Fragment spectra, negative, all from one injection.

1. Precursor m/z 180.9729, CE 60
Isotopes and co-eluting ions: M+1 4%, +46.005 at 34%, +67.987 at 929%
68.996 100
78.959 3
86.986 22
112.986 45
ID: Not annotated. Elutes at 476 s.

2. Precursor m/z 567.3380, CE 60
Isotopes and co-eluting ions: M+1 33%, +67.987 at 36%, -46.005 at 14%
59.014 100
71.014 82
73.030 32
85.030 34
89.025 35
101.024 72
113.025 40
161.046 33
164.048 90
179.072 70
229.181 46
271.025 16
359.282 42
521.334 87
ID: Ion formula C27H51O12-; adduct and structure open. Confidence 0.90. Elutes at 430 s.
Fragment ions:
  521.334 = C26H49O10- loss of CH2O2
  359.282 = C20H39O5-
  229.181 = C13H25O3-
  179.072 = C10H11O3-
  164.048 = C9H8O3-•
  161.046 = C6H9O5-
  113.025 = C5H5O3-
  101.024 = C4H5O3-
  89.025 = C3H5O3-
  85.030 = C4H5O2-
  73.030 = C3H5O2-
  71.014 = C3H3O2-
  59.014 = C2H3O2-

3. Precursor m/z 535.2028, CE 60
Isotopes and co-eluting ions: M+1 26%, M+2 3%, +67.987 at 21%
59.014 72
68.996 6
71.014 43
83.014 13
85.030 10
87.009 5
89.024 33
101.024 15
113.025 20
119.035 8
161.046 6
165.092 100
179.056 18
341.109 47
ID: C23H35O14-; most likely C22H34O12 as [M+HCOO]-. No structure assigned. Confidence 0.99. Elutes at 434 s.
Fragment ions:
  341.109 = C12H21O11-
  179.056 = C6H11O6-
  165.092 = C10H13O2-
  161.046 = C6H9O5-
  119.035 = C4H7O4-
  113.025 = C5H5O3-
  101.024 = C4H5O3-
  89.024 = C3H5O3-
  87.009 = C3H3O3-
  85.030 = C4H5O2-
  83.014 = C4H3O2-
  71.014 = C3H3O2-
  59.014 = C2H3O2-

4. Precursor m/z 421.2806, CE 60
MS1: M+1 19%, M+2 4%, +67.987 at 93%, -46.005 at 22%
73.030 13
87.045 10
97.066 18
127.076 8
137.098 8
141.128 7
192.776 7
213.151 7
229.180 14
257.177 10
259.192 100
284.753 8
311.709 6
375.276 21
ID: Ion formula C21H41O8-; adduct and structure open. Class: Prenol lipids. Confidence 0.99. Elutes at 441 s.
Fragment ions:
  375.276 = C20H39O6- loss of CH2O2
  259.192 = C14H27O4-
  257.177 = C14H25O4-
  229.180 = C13H25O3-
  141.128 = C9H17O-
  127.076 = C7H11O2-
  97.066 = C6H9O-
  87.045 = C4H7O2-
  73.030 = C3H5O2-

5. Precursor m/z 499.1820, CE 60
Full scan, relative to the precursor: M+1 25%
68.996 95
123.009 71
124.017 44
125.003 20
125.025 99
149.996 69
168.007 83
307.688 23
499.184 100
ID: C23H31O12-; most likely C23H32O12 as [M-H]-. No structure assigned. Confidence 0.96. Elutes at 441 s.
Fragment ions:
  499.184 = C23H31O12- (precursor)
  168.007 = C7H4O5-•
  125.025 = C6H5O3-
  124.017 = C6H4O3-•

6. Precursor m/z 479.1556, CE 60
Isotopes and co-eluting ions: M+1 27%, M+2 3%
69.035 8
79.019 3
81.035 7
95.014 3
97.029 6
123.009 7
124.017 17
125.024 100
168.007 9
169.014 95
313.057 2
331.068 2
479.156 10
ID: C23H27O11-; most likely C23H28O11 as [M-H]-. No structure assigned. Confidence 0.99. Elutes at 451 s.
Fragment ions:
  479.156 = C23H27O11- (precursor)
  169.014 = C7H5O5-
  125.024 = C6H5O3-
  124.017 = C6H4O3-•
  97.029 = C5H5O2-
  81.035 = C5H5O-
  69.035 = C4H5O-

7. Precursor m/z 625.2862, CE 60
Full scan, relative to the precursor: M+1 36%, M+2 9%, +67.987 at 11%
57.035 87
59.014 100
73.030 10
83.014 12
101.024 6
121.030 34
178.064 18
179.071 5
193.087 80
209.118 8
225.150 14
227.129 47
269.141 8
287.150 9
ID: Tentative composition C31H45O13-. Confidence 0.81. Elutes at 441 s.
Fragment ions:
  287.150 = C14H23O6-
  227.129 = C12H19O4-
  225.150 = C13H21O3-
  209.118 = C12H17O3-
  193.087 = C11H13O3-
  179.071 = C10H11O3-
  178.064 = C10H10O3-•
  121.030 = C7H5O2-
  101.024 = C4H5O3-
  83.014 = C4H3O2-
  73.030 = C3H5O2-
  59.014 = C2H3O2-
  57.035 = C3H5O-

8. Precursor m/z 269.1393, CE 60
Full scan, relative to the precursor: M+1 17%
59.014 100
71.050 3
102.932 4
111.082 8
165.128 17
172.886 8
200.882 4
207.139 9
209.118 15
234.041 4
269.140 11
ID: Ion formula C14H21O5-; adduct and structure open. Confidence 1.00. Elutes at 447 s.
Fragment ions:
  269.140 = C14H21O5- (precursor)
  209.118 = C12H17O3- loss of C2H4O2
  207.139 = C13H19O2- loss of CH2O3
  165.128 = C11H17O-
  111.082 = C7H11O-
  59.014 = C2H3O2-

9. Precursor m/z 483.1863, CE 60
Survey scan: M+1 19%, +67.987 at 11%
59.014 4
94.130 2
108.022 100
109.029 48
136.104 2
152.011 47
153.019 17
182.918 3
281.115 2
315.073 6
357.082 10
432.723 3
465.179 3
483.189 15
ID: C23H31O11-; most likely C23H32O11 as [M-H]-. No structure assigned. Confidence 0.95. Elutes at 465 s.
Fragment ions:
  483.189 = C23H31O11- (precursor)
  315.073 = C13H15O9-
  153.019 = C7H5O4-
  152.011 = C7H4O4-•
  109.029 = C6H5O2-
  108.022 = C6H4O2-•
  59.014 = C2H3O2-

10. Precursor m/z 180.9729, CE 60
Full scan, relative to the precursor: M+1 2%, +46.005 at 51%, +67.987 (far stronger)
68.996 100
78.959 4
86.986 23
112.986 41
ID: Unknown. Elutes at 431 s.

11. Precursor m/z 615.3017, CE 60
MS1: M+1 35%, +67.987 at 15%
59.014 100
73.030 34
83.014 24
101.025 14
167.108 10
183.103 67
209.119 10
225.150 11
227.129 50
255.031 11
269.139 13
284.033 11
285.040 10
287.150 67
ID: Tentative composition C30H47O13-. Confidence 0.78. Elutes at 469 s.
Fragment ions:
  287.150 = C14H23O6-
  285.040 = C15H9O6-
  284.033 = C15H8O6-•
  269.139 = C14H21O5-
  227.129 = C12H19O4-
  225.150 = C13H21O3-
  209.119 = C12H17O3-
  183.103 = C10H15O3-
  167.108 = C10H15O2-
  101.025 = C4H5O3-
  83.014 = C4H3O2-
  73.030 = C3H5O2-
  59.014 = C2H3O2-

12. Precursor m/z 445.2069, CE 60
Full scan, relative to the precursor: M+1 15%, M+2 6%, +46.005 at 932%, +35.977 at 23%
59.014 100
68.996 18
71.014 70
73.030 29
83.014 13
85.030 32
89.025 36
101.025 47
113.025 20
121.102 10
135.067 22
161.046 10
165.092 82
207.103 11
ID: Ion formula C21H33O10-; adduct and structure open. Confidence 1.00. Elutes at 445 s.
Fragment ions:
  207.103 = C12H15O3-
  165.092 = C10H13O2-
  161.046 = C6H9O5-
  135.067 = C5H11O4-
  121.102 = C9H13-
  113.025 = C5H5O3-
  101.025 = C4H5O3-
  89.025 = C3H5O3-
  85.030 = C4H5O2-
  83.014 = C4H3O2-
  73.030 = C3H5O2-
  71.014 = C3H3O2-
  59.014 = C2H3O2-

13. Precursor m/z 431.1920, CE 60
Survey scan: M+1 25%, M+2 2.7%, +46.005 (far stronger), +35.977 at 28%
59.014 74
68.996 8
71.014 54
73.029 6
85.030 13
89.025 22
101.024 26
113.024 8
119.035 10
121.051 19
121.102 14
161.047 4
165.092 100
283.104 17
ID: Ion formula C20H31O10-; adduct and structure open. Class: Fatty Acyls. Confidence 1.00. Elutes at 429 s.
Fragment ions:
  283.104 = C10H19O9-
  165.092 = C10H13O2-
  121.102 = C9H13-
  121.051 = C4H9O4-
  119.035 = C4H7O4-
  113.024 = C5H5O3-
  101.024 = C4H5O3-
  89.025 = C3H5O3-
  85.030 = C4H5O2-
  73.029 = C3H5O2-
  71.014 = C3H3O2-
  59.014 = C2H3O2-

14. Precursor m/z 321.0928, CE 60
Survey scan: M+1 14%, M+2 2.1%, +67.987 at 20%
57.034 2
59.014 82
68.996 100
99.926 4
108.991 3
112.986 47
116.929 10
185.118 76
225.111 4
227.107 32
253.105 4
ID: Unknown. Elutes at 451 s.

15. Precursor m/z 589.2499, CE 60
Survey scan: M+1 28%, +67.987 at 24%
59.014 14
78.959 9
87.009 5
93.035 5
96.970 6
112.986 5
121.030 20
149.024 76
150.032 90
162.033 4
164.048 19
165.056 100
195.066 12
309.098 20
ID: Tentative composition C27H41O14-. Confidence 0.81. Elutes at 434 s.
Fragment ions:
  309.098 = C15H17O7-
  195.066 = C10H11O4-
  165.056 = C9H9O3-
  164.048 = C9H8O3-•
  150.032 = C8H6O3-•
  149.024 = C8H5O3-
  121.030 = C7H5O2-
  93.035 = C6H5O-
  87.009 = C3H3O3-
  59.014 = C2H3O2-

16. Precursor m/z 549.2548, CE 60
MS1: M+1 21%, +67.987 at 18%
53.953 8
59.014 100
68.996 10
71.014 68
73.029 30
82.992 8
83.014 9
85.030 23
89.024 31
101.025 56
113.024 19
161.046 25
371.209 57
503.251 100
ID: Level 3: related to the [M+HCOO]- ion of Linalyl beta-vicianoside, C=CC(C)(CCC=C(C)C)OC1OC(COC2OCC(O)C(O)C2O)C(O)C(O)C1O, with +C3H4O (+56.0262 Da). That gives C24H40O11 ([M+HCOO]-). The formula is firmer than the structure. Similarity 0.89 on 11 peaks. Elutes at 473 s.
Fragment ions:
  503.251 = C24H39O11- loss of CH2O2
  371.209 = C19H31O7-
  161.046 = C6H9O5-
  113.024 = C5H5O3-
  101.025 = C4H5O3-
  89.024 = C3H5O3-
  85.030 = C4H5O2-
  83.014 = C4H3O2-
  73.029 = C3H5O2-
  71.014 = C3H3O2-
  59.014 = C2H3O2-

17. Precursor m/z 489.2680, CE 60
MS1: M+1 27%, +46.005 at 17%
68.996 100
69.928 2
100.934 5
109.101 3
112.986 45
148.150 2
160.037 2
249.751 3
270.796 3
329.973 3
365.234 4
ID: No confident match or formula. Elutes at 450 s.

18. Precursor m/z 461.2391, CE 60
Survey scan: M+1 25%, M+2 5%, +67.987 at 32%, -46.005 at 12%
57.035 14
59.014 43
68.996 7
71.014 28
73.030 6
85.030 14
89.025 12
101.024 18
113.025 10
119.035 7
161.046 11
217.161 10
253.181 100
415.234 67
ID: Level 3: related to the [M+HCOO]- ion of icariside B5, CC1=CC(=O)CC(C)(C)C1(O)CCC(C)OC1OC(CO)C(O)C(O)C1O, with +C2H4 (+28.0313 Da). Ion C22H37O10-, neutral C21H36O8. The scaffold is a hypothesis. Elutes at 470 s.
Fragment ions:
  415.234 = C21H35O8- loss of CH2O2
  253.181 = C15H25O3-
  161.046 = C6H9O5-
  119.035 = C4H7O4-
  113.025 = C5H5O3-
  101.024 = C4H5O3-
  89.025 = C3H5O3-
  85.030 = C4H5O2-
  73.030 = C3H5O2-
  71.014 = C3H3O2-
  59.014 = C2H3O2-
  57.035 = C3H5O-

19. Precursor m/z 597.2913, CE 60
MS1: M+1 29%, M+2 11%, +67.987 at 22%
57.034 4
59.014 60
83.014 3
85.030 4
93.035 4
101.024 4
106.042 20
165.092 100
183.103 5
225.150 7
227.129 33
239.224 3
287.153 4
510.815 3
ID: Level 4: C30H46O12 | [M-H]-. Elutes at 444 s.
Fragment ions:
  227.129 = C12H19O4-
  225.150 = C13H21O3-
  183.103 = C10H15O3-
  165.092 = C10H13O2-
  106.042 = C7H6O-•
  85.030 = C4H5O2-
  59.014 = C2H3O2-

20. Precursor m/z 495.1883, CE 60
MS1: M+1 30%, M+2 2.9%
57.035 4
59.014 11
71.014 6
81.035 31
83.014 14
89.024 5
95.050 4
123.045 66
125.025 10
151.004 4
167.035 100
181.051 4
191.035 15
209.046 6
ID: Ion formula C24H31O11-; adduct and structure open. Class: Saccharolipids. Confidence 0.99. Elutes at 467 s.
Fragment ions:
  209.046 = C10H9O5-
  191.035 = C10H7O4-
  181.051 = C9H9O4-
  167.035 = C8H7O4-
  125.025 = C6H5O3-
  123.045 = C7H7O2-
  95.050 = C6H7O-
  89.024 = C3H5O3-
  83.014 = C4H3O2-
  81.035 = C5H5O-
  71.014 = C3H3O2-
  59.014 = C2H3O2-

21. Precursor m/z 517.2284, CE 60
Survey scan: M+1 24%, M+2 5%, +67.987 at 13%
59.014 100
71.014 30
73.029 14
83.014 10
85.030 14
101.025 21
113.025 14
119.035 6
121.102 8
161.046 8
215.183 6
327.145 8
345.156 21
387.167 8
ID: C24H37O12-; most likely C24H38O12 as [M-H]-. No structure assigned. Confidence 0.82. Elutes at 476 s.
Fragment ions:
  387.167 = C18H27O9-
  345.156 = C16H25O8-
  327.145 = C16H23O7-
  161.046 = C6H9O5-
  121.102 = C9H13-
  119.035 = C4H7O4-
  113.025 = C5H5O3-
  101.025 = C4H5O3-
  85.030 = C4H5O2-
  83.014 = C4H3O2-
  73.029 = C3H5O2-
  71.014 = C3H3O2-
  59.014 = C2H3O2-

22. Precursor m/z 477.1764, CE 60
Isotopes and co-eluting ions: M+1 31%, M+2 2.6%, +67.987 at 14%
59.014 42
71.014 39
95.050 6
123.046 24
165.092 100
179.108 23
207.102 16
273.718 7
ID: Tentative composition C24H29O10-. Confidence 0.78. Elutes at 472 s.
Fragment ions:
  179.108 = C11H15O2-
  165.092 = C10H13O2-
  123.046 = C7H7O2-
  95.050 = C6H7O-
  71.014 = C3H3O2-
  59.014 = C2H3O2-

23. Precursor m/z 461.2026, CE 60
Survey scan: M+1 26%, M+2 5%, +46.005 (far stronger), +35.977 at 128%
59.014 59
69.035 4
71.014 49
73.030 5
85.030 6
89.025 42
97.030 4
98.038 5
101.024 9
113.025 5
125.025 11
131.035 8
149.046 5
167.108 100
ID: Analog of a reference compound (CC(CCc1ccc(O)cc1)OC1OC(COC2OCC(O)(CO)C2O)C(O)C(O)C1O); mass difference +2.0157, +H2. That gives C21H34O11 ([M-H]-). The scaffold is a hypothesis. Elutes at 443 s.
Fragment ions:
  167.108 = C10H15O2-
  131.035 = C5H7O4-
  125.025 = C6H5O3-
  113.025 = C5H5O3-
  101.024 = C4H5O3-
  97.030 = C5H5O2-
  89.025 = C3H5O3-
  85.030 = C4H5O2-
  73.030 = C3H5O2-
  71.014 = C3H3O2-
  69.035 = C4H5O-
  59.014 = C2H3O2-

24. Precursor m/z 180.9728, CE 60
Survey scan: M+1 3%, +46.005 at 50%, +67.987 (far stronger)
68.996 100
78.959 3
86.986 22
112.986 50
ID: No annotation. Elutes at 449 s.

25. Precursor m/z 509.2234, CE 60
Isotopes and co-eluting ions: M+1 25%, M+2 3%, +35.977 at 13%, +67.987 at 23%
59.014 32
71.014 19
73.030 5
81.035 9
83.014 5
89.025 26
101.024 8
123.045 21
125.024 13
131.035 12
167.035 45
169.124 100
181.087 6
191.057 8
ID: Ion formula C22H37O13-; adduct and structure open. Confidence 0.99. Elutes at 462 s.
Fragment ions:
  191.057 = C7H11O6-
  181.087 = C10H13O3-
  169.124 = C10H17O2-
  167.035 = C8H7O4-
  131.035 = C5H7O4-
  125.024 = C6H5O3-
  123.045 = C7H7O2-
  101.024 = C4H5O3-
  89.025 = C3H5O3-
  83.014 = C4H3O2-
  81.035 = C5H5O-
  73.030 = C3H5O2-
  71.014 = C3H3O2-
  59.014 = C2H3O2-

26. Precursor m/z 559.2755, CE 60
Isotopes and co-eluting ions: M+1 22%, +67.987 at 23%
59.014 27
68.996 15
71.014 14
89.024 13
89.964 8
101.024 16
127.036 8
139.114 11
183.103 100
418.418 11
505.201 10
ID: Ion formula C27H43O12-; adduct and structure open. Confidence 0.92. Elutes at 464 s.
Fragment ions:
  183.103 = C10H15O3-
  139.114 = C9H15O-
  101.024 = C4H5O3-
  89.024 = C3H5O3-
  71.014 = C3H3O2-
  59.014 = C2H3O2-

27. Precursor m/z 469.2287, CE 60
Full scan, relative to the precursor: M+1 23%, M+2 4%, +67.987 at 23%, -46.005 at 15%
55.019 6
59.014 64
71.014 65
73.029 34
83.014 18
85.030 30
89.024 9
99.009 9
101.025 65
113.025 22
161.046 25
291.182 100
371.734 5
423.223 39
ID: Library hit: 2-octoxy-6-[[(2S,3R,4S,5R)-3,4,5-trihydroxyoxan-2-yl]oxymethyl]oxane-3,4,5-triol; C19H36O10; [M+HCOO]-; CCCCCCCCOC1OC(COC2OCC(O)C(O)C2O)C(O)C(O)C1O. Isomers are not excluded. Class: Lipids and lipid-like molecules > Fatty Acyls. Elutes at 471 s.
Fragment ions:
  423.223 = C19H35O10- loss of CH2O2
  291.182 = C14H27O6-
  161.046 = C6H9O5-
  113.025 = C5H5O3-
  101.025 = C4H5O3-
  99.009 = C4H3O3-
  89.024 = C3H5O3-
  85.030 = C4H5O2-
  83.014 = C4H3O2-
  73.029 = C3H5O2-
  71.014 = C3H3O2-
  59.014 = C2H3O2-
  55.019 = C3H3O-

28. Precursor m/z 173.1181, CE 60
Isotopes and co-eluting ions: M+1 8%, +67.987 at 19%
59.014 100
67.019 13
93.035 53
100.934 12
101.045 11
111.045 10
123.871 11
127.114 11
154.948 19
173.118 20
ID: Ion formula C9H17O3-; adduct and structure open. Confidence 0.99. Elutes at 470 s.
Fragment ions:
  173.118 = C9H17O3- (precursor)
  127.114 = C8H15O- loss of CH2O2
  111.045 = C6H7O2- loss of C3H10O
  93.035 = C6H5O- loss of C3H12O2
  67.019 = C4H3O-
  59.014 = C2H3O2-

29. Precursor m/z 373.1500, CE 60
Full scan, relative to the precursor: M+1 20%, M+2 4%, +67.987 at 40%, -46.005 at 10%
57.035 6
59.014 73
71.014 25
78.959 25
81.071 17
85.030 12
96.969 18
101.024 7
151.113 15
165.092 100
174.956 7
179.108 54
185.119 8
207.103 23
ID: Ion formula C17H25O9-; adduct and structure open. Confidence 0.97. Elutes at 450 s.
Fragment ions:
  207.103 = C12H15O3-
  185.119 = C10H17O3-
  179.108 = C11H15O2-
  165.092 = C10H13O2-
  151.113 = C10H15O-
  101.024 = C4H5O3-
  85.030 = C4H5O2-
  81.071 = C6H9-
  71.014 = C3H3O2-
  59.014 = C2H3O2-
  57.035 = C3H5O-

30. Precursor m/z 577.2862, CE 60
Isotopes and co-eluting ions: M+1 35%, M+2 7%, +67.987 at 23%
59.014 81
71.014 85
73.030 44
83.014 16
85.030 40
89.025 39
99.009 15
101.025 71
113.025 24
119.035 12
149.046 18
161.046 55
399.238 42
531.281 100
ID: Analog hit: a known compound | CC12CCC(C(OC3OC(COC4OCC(O)(CO)C4O)C(O)C(O)C3O)C1)C(C)(C)O2 | [M+HCOO]- | delta +68.0626 | +C5H8. So [M+HCOO]- of C26H44O11. Elutes at 455 s.
Fragment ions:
  531.281 = C26H43O11- loss of CH2O2
  161.046 = C6H9O5-
  149.046 = C5H9O5-
  119.035 = C4H7O4-
  113.025 = C5H5O3-
  101.025 = C4H5O3-
  99.009 = C4H3O3-
  89.025 = C3H5O3-
  85.030 = C4H5O2-
  83.014 = C4H3O2-
  73.030 = C3H5O2-
  71.014 = C3H3O2-
  59.014 = C2H3O2-

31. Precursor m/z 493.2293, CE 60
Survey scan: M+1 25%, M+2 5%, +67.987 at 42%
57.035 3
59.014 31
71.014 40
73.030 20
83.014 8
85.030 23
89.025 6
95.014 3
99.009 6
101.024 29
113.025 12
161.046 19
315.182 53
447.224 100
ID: Ion formula C22H37O12-; adduct and structure open. Class: Prenol lipids. Confidence 1.00. Elutes at 447 s.
Fragment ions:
  447.224 = C21H35O10- loss of CH2O2
  315.182 = C16H27O6-
  161.046 = C6H9O5-
  113.025 = C5H5O3-
  101.024 = C4H5O3-
  99.009 = C4H3O3-
  89.025 = C3H5O3-
  85.030 = C4H5O2-
  83.014 = C4H3O2-
  73.030 = C3H5O2-
  71.014 = C3H3O2-
  59.014 = C2H3O2-

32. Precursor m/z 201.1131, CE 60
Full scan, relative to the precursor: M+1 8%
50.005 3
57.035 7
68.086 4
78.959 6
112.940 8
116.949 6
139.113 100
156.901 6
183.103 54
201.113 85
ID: Ion formula C10H17O4-; adduct and structure open. This ion alone may not settle the call. Confidence 0.91. Elutes at 434 s.
Fragment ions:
  201.113 = C10H17O4- (precursor)
  183.103 = C10H15O3- loss of H2O
  139.113 = C9H15O- loss of CH2O3
  57.035 = C3H5O-

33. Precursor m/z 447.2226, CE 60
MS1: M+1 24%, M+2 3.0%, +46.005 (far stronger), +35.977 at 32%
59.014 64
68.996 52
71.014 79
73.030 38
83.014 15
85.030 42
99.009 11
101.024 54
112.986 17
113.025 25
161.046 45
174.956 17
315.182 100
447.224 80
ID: Ion formula C21H35O10-; adduct and structure open. Class: Prenol lipids. Confidence 1.00. Elutes at 448 s.
Fragment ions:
  447.224 = C21H35O10- (precursor)
  315.182 = C16H27O6-
  161.046 = C6H9O5-
  113.025 = C5H5O3-
  101.024 = C4H5O3-
  99.009 = C4H3O3-
  85.030 = C4H5O2-
  83.014 = C4H3O2-
  73.030 = C3H5O2-
  71.014 = C3H3O2-
  59.014 = C2H3O2-

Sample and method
Sample origin: Quercus ilex
Acquired on: Thermo Q Exactive Orbitrap
Material: leaf
Method: negative mode
Time: day 12
Treatment: combined stress (P. cinnamomi inoculation plus drought)
Run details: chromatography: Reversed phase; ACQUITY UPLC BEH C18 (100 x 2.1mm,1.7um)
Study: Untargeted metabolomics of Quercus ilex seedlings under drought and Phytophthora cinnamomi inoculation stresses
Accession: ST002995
